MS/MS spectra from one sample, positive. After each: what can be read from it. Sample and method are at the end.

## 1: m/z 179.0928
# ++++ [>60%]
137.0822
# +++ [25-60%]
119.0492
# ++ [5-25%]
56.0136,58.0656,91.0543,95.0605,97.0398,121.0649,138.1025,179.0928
The ion is C8H11N4O+. RT 7.6 min.

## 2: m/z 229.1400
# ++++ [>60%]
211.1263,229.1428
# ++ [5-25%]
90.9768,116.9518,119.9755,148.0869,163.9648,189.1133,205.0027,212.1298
Not annotated. RT 7.7 min.

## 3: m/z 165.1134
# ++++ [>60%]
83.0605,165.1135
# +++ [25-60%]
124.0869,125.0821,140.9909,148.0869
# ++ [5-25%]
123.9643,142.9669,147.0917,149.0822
The ion is C8H13N4+. RT 7.7 min.

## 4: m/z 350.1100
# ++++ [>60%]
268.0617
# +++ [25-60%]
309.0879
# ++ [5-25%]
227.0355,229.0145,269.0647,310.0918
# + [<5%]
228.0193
Not annotated. RT 7.7 min.

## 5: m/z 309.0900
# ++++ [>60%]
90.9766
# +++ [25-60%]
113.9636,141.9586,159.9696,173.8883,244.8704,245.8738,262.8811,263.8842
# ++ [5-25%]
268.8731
No annotation. RT 7.7 min.

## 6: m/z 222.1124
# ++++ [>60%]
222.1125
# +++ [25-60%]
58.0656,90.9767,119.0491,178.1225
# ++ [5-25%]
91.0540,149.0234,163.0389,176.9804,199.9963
The ion is C12H16NO3+. RT 8.1 min.
Chance of each structure for C12H16NO3 [M]+: 10% C[N+](C)(C)CC(=O)c1ccc(C(=O)O)cc1 (in silico); 10% C[N+](C)(C)C(C(=O)O)C(=O)c1ccccc1 (in silico); 80% none of these

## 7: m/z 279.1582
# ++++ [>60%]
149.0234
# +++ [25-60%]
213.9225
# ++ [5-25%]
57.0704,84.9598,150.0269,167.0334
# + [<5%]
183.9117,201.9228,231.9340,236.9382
C16H23O4+; most likely C16H22O4 as [M+H]+. No structure assigned. RT 8.2 min.
Chance of each structure for C16H22O4 [M+H]+: 30% Dibutyl phthalate, CCCCOC(=O)c1ccccc1C(=O)OCCCC; 6% Diisobutyl phthalate, CC(C)COC(=O)c1ccccc1C(=O)OCC(C)C; 64% none of these

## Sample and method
Species: Rattus norvegicus
Acquired on: Q Exactive
Study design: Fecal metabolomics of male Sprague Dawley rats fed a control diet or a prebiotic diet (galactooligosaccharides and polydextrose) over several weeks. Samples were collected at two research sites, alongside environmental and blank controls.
Sample metadata: material: feces
Dataset: ONR RatStudy
